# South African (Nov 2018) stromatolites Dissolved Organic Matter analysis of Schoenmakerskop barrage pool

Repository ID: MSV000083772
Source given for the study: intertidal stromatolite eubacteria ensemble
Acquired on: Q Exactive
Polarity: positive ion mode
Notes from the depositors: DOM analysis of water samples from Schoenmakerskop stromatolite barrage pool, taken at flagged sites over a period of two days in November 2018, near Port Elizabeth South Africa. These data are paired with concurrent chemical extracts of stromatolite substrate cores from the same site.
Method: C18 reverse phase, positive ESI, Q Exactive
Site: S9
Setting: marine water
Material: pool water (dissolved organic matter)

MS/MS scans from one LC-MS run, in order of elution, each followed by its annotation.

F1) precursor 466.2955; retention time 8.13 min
81.070,45 C6H9+
93.070,33 C7H9+
95.086,46 C7H11+
107.086,51 C8H11+
109.101,48 C8H13+
111.044,108 C6H7O2+
119.086,28 C9H11+
121.101,37 C9H13+
125.096,107 C8H13O+
135.117,35 C10H15+
153.091,197 C9H13O2+
155.107,29 C9H15O2+
251.201,86 C16H27O2+
288.196,62 C18H26NO2+
325.238,209 C19H33O4+
431.203,27
448.287,30
466.296,1000 precursor
Annotation: Best ion formula, uncertain: C29H40NO4+.

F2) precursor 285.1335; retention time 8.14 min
105.070,126 C8H9+
119.086,83 C9H11+
123.080,71 C8H11O+
133.065,79 C9H9O+
135.080,78 C9H11O+
147.080,130 C10H11O+
149.096,121 C10H13O+
151.075,217 C9H11O2+
165.091,144 C10H13O2+
175.075,84 C11H11O2+
179.070,1000 C10H11O3+
193.086,332 C11H13O3+ loss of C3H8O3
207.101,102 C12H15O3+ loss of C2H6O3
221.081,297 C12H13O4+ loss of C2H8O2
225.111,949
239.091,216 C12H15O5+ loss of C2H6O
243.138,71
253.107,715 C13H17O5+ loss of CH4O
Annotation: Ion C14H21O6+, likely [M+H]+ of C14H20O6; structure open.

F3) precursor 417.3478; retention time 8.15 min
81.070,188 C6H9+
93.070,99 C7H9+
95.086,282 C7H11+
105.070,163 C8H9+
107.086,163 C8H11+
109.101,235 C8H13+
112.076,81 C6H10NO+
114.091,641 C6H12NO+
119.086,185 C9H11+
121.101,125 C9H13+
123.117,74 C9H15+
131.118,543 C6H15N2O+
133.101,517 C10H13+
147.117,196 C11H15+
161.133,73 C12H17+
197.165,142 C11H21N2O+
215.176,638 C11H23N2O2+
417.348,1000 precursor
Annotation: C26H45N2O2+ fits the precursor and fragments; [M+H]+ of C26H44N2O2. Structure not assigned.

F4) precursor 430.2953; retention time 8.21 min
81.034,120 C5H5O+
81.070,100 C6H9+
93.070,148 C7H9+
94.065,76 C6H8N+
95.049,191 C6H7O+
95.086,94 C7H11+
96.081,938 C6H10N+
107.086,133 C8H11+
109.065,190 C7H9O+
109.101,115 C8H13+
112.076,901 C6H10NO+
119.086,108 C9H11+
121.065,112 C8H9O+
121.101,112 C9H13+
124.076,92 C7H10NO+
126.091,85 C7H12NO+
133.101,78 C10H13+
430.295,1000 precursor
Annotation: The ion is C26H40NO4+.

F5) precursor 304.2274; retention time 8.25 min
79.054,243 C6H7+
81.070,173 C6H9+
91.054,283 C7H7+
93.070,249 C7H9+
95.085,110 C7H11+
98.060,169 C5H8NO+
105.070,212 C8H9+
107.086,135 C8H11+
117.070,145 C9H9+
119.086,187 C9H11+
131.086,212 C10H11+
133.101,138 C10H13+
145.101,132 C11H13+
159.117,89 C12H15+
171.117,93 C13H15+
173.132,88 C13H17+
223.096,97
304.227,1000 precursor
Annotation: The ion is C19H30NO2+.

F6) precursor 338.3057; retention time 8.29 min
84.081,174 C5H10N+
85.065,144 C5H9O+
99.080,63 C6H11O+
100.076,107 C5H10NO+
102.091,45 C5H12NO+
109.101,53 C8H13+
114.091,171 C6H12NO+
138.128,455 C9H16N+
166.159,98 C11H20N+
168.138,393 C10H18NO+
170.154,151 C10H20NO+
214.180,86 C12H24NO2+
238.217,256 C15H28NO+
254.211,136 C15H28NO2+ loss of C6H12
268.227,457 C16H30NO2+ loss of C5H10
270.243,241 C16H32NO2+ loss of C5H8
321.169,46
338.305,1000 precursor
Annotation: The ion is C21H40NO2+.

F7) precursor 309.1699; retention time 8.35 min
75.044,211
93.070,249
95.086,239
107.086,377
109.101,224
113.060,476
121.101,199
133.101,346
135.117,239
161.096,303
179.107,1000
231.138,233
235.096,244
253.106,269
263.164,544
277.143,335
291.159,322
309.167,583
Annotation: No confident match or formula.

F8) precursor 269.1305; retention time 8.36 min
95.085,186 C7H11+
105.070,351 C8H9+
107.086,66 C8H11+
119.085,103 C9H11+
123.080,249 C8H11O+
131.086,113 C10H11+
145.101,107 C11H13+
159.080,230
171.117,89 C13H15+ loss of C2H7ClO2
173.096,123 C12H13O+ loss of C3H9ClO
173.132,235 C13H17+ loss of C2H5ClO2
179.107,68 C11H15O2+ loss of C4H7Cl
187.112,98 C13H15O+ loss of C2H7ClO
187.148,96 C14H19+ loss of CH3ClO2
215.143,1000 C15H19O+ loss of H3ClO
233.154,236 C15H21O2+ loss of HCl
237.148,80
269.130,841 precursor
Annotation: Ion C15H22ClO2+, likely [M+H]+ of C15H21ClO2; structure open.

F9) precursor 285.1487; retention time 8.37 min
135.080,60 C9H11O+
169.101,24
182.109,31
195.080,42 C14H11O+ loss of C4H10O2
197.132,74 C15H17+ loss of C3H4O3
201.127,41 C14H17O+ loss of C4H4O2
207.117,144 C16H15+ loss of C2H6O3
210.104,72
225.128,1000 C16H17O+ loss of C2H4O2
243.138,121 C16H19O2+ loss of C2H2O
257.154,65 C17H21O2+ loss of CO
285.149,213 precursor
Annotation: The ion is C18H21O3+.

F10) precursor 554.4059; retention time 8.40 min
95.086,63 C7H11+
102.055,25 C4H8NO2+
107.086,27 C8H11+
110.096,29 C7H12N+
121.101,24 C9H13+
138.091,27 C8H12NO+
156.102,118 C8H14NO2+
238.180,82 C14H24NO2+
284.222,27 C16H30NO3+
294.207,50 C17H28NO3+
312.217,122 C17H30NO4+
444.348,74 C28H46NO3+
462.358,77 C28H48NO4+ loss of C3H8O3
480.369,55 C28H50NO5+ loss of C3H6O2
500.374,57 C31H50NO4+ loss of 3 H2O
518.384,156 C31H52NO5+ loss of 2 H2O
536.395,208 C31H54NO6+ loss of H2O
554.405,1000 precursor
Annotation: Ion C31H56NO7+, likely [M+H]+ of C31H55NO7; structure open.

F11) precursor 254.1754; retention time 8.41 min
79.054,96 C6H7+
81.070,250 C6H9+
93.070,236 C7H9+
95.086,54 C7H11+
107.086,215 C8H11+
114.055,137 C5H8NO2+
121.101,115 C9H13+
123.117,56 C9H15+
128.071,61 C6H10NO2+
149.133,986 C11H17+
159.117,46 C12H15+ loss of C2H9NO3
166.159,1000 C11H20N+ loss of C3H4O3
177.092,45 C11H13O2+ loss of C3H11NO
177.128,212 C12H17O+ loss of C2H7NO2
194.154,66 C12H20NO+ loss of C2H4O2
208.170,226 C13H22NO+ loss of CH2O2
212.165,656 C12H22NO2+ loss of C2H2O
236.238,59
Annotation: The ion is C14H24NO3+. Likely class: Carboxylic acids and derivatives.

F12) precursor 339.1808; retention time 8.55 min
83.086,202 C6H11+
85.029,306 C4H5O2+
107.086,232 C8H11+
111.044,1000 C6H7O2+
111.080,383 C7H11O+
151.075,218 C9H11O2+
153.055,731 C8H9O3+
169.122,362 C10H17O2+
193.122,252 C12H17O2+
221.117,219 C13H17O3+
237.112,220 C13H17O4+
239.128,197 C13H19O4+
261.149,709 C16H21O3+ loss of C2H6O3
263.128,296 C15H19O4+ loss of C3H8O2
279.159,419 C16H23O4+ loss of C2H4O2
303.159,376 C18H23O4+ loss of 2 H2O
321.170,465 C18H25O5+ loss of H2O
339.180,459 precursor
Annotation: The ion is C18H27O6+.

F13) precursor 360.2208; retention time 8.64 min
88.022,26
88.039,22
99.081,29
102.055,44 C4H8NO2+
107.086,21
109.101,79 C8H13+
127.112,54 C8H15O+
134.027,139 C4H8NO2S+
136.043,24
200.128,1000 C10H18NO3+
231.105,41 C11H19O3S+
232.100,335 C10H18NO3S+
262.147,107 C12H24NO3S+ loss of C6H10O
Annotation: Best ion formula, uncertain: C18H34NO4S+.

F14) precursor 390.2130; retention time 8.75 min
83.049,44 C5H7O+
101.060,69 C5H9O2+
111.044,182 C6H7O2+
127.075,21
129.055,128 C6H9O3+
147.065,48 C6H11O4+
155.070,374 C8H11O3+
173.081,1000 C8H13O4+
183.102,44 C10H15O3+
227.128,64 C12H19O4+
245.138,51 C12H21O5+
373.186,880 C18H29O8+ loss of NH3
Annotation: Ion C18H32NO8+, likely [M+NH4]+ of C18H28O8; structure open. Likely class: Carboxylic acids and derivatives.
Chance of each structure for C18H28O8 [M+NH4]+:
- O=C1CCCCC(=O)OCCOC(=O)CCCCC(=O)OCCCCO1 (in silico) (0.11)
- none of these (0.89)

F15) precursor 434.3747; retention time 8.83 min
81.070,41 C6H9+
84.081,32
86.097,36
93.070,30
98.097,88 C6H12N+
107.086,42 C8H11+
109.065,32
109.101,34
112.076,75 C6H10NO+
119.086,30
125.096,89 C8H13O+
133.101,28
182.154,1000 C11H20NO+
265.227,54 C16H29N2O+
399.221,30
416.364,32
417.348,491 C26H45N2O2+ loss of NH3
434.375,930 precursor
Annotation: Ion C26H48N3O2+, likely [M+H]+ of C26H47N3O2; structure open.

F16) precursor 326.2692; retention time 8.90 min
80.050,144 C5H6N+
81.070,83 C6H9+
82.065,396 C5H8N+
83.086,75 C6H11+
93.070,70 C7H9+
94.065,123 C6H8N+
95.086,66 C7H11+
97.101,81 C7H13+
107.086,50 C8H11+
109.101,203 C8H13+
110.060,226 C6H8NO+
112.076,123 C6H10NO+
119.086,65 C9H11+
181.159,385 C12H21O+
278.248,52 C18H32NO+ loss of CH4O2
290.248,123 C19H32NO+ loss of 2 H2O
308.258,1000 C19H34NO2+ loss of H2O
326.271,141 precursor
Annotation: The ion is C19H36NO3+.

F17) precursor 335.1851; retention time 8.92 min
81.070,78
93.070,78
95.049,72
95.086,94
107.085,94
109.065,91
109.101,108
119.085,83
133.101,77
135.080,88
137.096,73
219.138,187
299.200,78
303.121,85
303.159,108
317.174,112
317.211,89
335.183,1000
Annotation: No annotation.

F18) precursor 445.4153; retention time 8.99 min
81.070,289 C6H9+
93.070,100 C7H9+
95.086,274 C7H11+
107.085,160 C8H11+
109.101,274 C8H13+
119.085,84 C9H11+
121.101,135 C9H13+
123.117,130 C9H15+
135.117,145 C10H15+
137.132,198 C10H17+
138.128,90 C9H16N+
145.101,82 C11H13+
149.132,185 C11H17+
155.154,88 C9H19N2+
274.253,261 C19H32N+
276.268,1000 C19H34N+
376.345,762 C24H44N2O+•
445.412,91 precursor
Annotation: The ion is C29H53N2O+.

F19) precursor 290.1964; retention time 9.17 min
83.049,31 C5H7O+
109.101,75 C8H13+
111.044,209 C6H7O2+
111.080,39 C7H11O+
115.039,29
121.101,44 C9H13+
135.117,68 C10H15+
145.101,54 C11H13+
147.117,39 C11H15+
149.096,38 C10H13O+
153.127,164 C10H17O+
163.112,286 C11H15O+
173.096,63 C12H13O+
181.122,383 C11H17O2+
191.107,492 C12H15O2+ loss of C2H13NO3
209.117,244 C12H17O3+ loss of C2H11NO2
227.128,1000 C12H19O4+ loss of C2H9NO
241.143,429
Annotation: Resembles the [M+NH4]+ spectrum of 4-Oxododecanedioic acid (O=C(O)CCCCCCCC(=O)CCC(=O)O, m/z 262.1649); the precursor differs by +C2H4. That gives C14H24O5 ([M+NH4]+). The formula is firmer than the structure.

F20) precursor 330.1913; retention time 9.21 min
81.070,35
107.085,35
121.101,63 C9H13+
123.117,65 C9H15+
133.101,37
137.060,58 C8H9O2+
161.096,35
165.055,1000 C9H9O3+
175.112,34
193.122,42 C12H17O2+
197.081,87 C10H13O4+
203.107,36
221.117,126 C13H17O3+
255.962,39
263.165,44
281.139,168 C15H21O5+ loss of CH7NO
281.175,39
287.164,32
Annotation: Ion C16H28NO6+, likely [M+NH4]+ of C16H24O6; structure open.
Chance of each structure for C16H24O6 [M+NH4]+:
- Murranofuran A, CCC(C)(C(=O)OC)C(=O)C1=COC(OC)C1C(C)C(C)=O (0.11)
- none of these (0.89)

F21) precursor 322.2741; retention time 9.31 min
81.070,829 C6H9+
93.070,454 C7H9+
95.086,990 C7H11+
101.060,836 C5H9O2+
107.085,609 C8H11+
109.065,443 C7H9O+
109.101,930 C8H13+
118.086,1000
121.101,508 C9H13+
123.117,359 C9H15+
135.117,524 C10H15+
149.132,574 C11H17+
151.075,591 C9H11O2+
155.107,782 C9H15O2+
259.169,377
287.164,494
305.175,700
322.277,446 precursor
Annotation: The ion is C20H36NO2+.

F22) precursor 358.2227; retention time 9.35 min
95.086,71 C7H11+
109.101,72 C8H13+
119.086,94 C9H11+
137.096,75 C9H13O+
151.039,75 C8H7O3+
165.091,643 C10H13O2+
179.107,276 C11H15O2+
183.065,150 C9H11O4+
207.102,776
209.153,73 C13H21O2+
221.117,92
225.112,1000 C12H17O4+
239.128,165 C13H19O4+
242.175,129 C13H24NO3+
291.159,205 C17H23O4+ loss of CH9NO2
309.170,619 C17H25O5+ loss of CH7NO
323.187,183
341.198,110
Annotation: Ion C18H32NO6+, likely [M+NH4]+ of C18H28O6; structure open.

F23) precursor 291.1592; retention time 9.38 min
81.070,303 C6H9+
95.086,335 C7H11+
107.085,378 C8H11+
109.028,1000 C6H5O2+
109.065,287 C7H9O+
109.101,296 C8H13+
147.080,327 C10H11O+
151.075,490 C9H11O2+
157.101,304 C12H13+
171.117,289 C13H15+
175.075,465 C11H11O2+
199.112,356 C14H15O+ loss of C3H8O3
209.096,534 C15H13O+ loss of C2H10O3
227.107,417 C15H15O2+ loss of C2H8O2
231.138,778 C15H19O2+ loss of C2H4O2
259.133,727 C16H19O3+ loss of CH4O
273.185,375
291.159,886 precursor
Annotation: The ion is C17H23O4+. May be an in-source fragment of F22.

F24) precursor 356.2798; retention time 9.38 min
83.086,22
85.028,1000 C4H5O2+
97.101,31
144.102,30
157.049,31
195.174,58 C13H23O+
213.185,56 C13H25O2+
297.206,209 C17H29O4+ loss of C3H9N
356.279,479 precursor
Annotation: CAR 13:1, C20H37NO4, [M+H]+; acylcarnitine by its class-specific fragments.

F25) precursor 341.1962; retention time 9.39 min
111.080,61 C7H11O+
115.039,239 C5H7O3+
165.091,226 C10H13O2+
179.107,53 C11H15O2+
189.091,107
193.086,113 C11H13O3+
207.102,330 C12H15O3+
217.086,51
235.096,699
245.154,135 C16H21O2+ loss of C2H8O4
249.112,79
263.164,595 C16H23O3+ loss of C2H6O3
267.123,1000 C14H19O5+ loss of C4H10O
273.149,76 C17H21O3+ loss of CH8O3
291.159,168 C17H23O4+ loss of CH6O2
295.191,114 C17H27O4+ loss of CH2O2
309.170,157 C17H25O5+ loss of CH4O
323.185,626 C18H27O5+ loss of H2O
Annotation: The ion is C18H29O6+.

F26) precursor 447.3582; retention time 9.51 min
79.054,44 C6H7+
81.070,227 C6H9+
93.070,85 C7H9+
95.085,224 C7H11+
107.085,108 C8H11+
109.101,167 C8H13+
114.091,990 C6H12NO+
121.101,104 C9H13+
123.117,80 C9H15+
131.118,1000 C6H15N2O+
135.117,113 C10H15+
143.118,40
149.132,113 C11H17+
175.108,82 C7H15N2O3+
199.180,515 C11H23N2O+
243.170,74 C12H23N2O3+
403.368,577 C26H47N2O+ loss of CO2
447.358,354 precursor
Annotation: Ion C27H47N2O3+, likely [M+H]+ of C27H46N2O3; structure open.

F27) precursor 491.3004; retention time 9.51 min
107.086,49 C8H11+
109.101,95 C8H13+
125.096,47 C8H13O+
137.096,416 C9H13O+
153.091,90 C9H13O2+
165.091,73 C10H13O2+
166.099,70
167.107,89 C10H15O2+
167.143,51 C11H19O+
193.086,84 C11H13O3+
193.122,62 C12H17O2+
223.133,762 C13H19O3+
251.128,1000 C14H19O4+
263.164,151 C16H23O3+
307.154,57 C17H23O5+
363.180,103 C20H27O6+
473.290,259 C28H41O6+ loss of H2O
491.302,421 precursor
Annotation: The ion is C28H43O7+. Likely class: Pyrans.

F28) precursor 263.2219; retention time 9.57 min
81.070,185 C6H9+
89.060,1000
93.070,179 C7H9+
95.085,156 C7H11+
105.070,190 C8H9+
107.085,172 C8H11+
119.085,244 C9H11+
133.086,188
133.101,154 C10H13+
147.080,174
151.096,259 C6H15O4+
157.101,159
189.092,157
203.106,357
203.143,158
231.102,181
231.138,218
245.154,233
Annotation: Ion C14H31O4+, likely [M+H]+ of C14H30O4; structure open. Likely class: Organooxygen compounds.
Chance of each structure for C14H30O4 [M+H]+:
- 2-[2-(2-octoxyethoxy)ethoxy]ethanol, CCCCCCCCOCCOCCOCCO (0.19)
- none of these (0.81)

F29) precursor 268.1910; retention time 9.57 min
79.054,93 C6H7+
81.070,243 C6H9+
88.039,49 C3H6NO2+
93.070,214 C7H9+
95.085,84 C7H11+
107.085,220 C8H11+
109.101,70 C8H13+
121.101,139 C9H13+
123.117,49 C9H15+
128.071,75 C6H10NO2+
149.132,1000 C11H17+
159.117,49 C12H15+
166.159,656 C11H20N+
177.127,246 C12H17O+ loss of C3H9NO2
194.153,68 C12H20NO+ loss of C3H6O2
208.169,254 C13H22NO+ loss of C2H4O2
226.180,366 C13H24NO2+ loss of C2H2O
251.164,44 C15H23O3+ loss of NH3
Annotation: The ion is C15H26NO3+. Likely class: Carboxylic acids and derivatives.
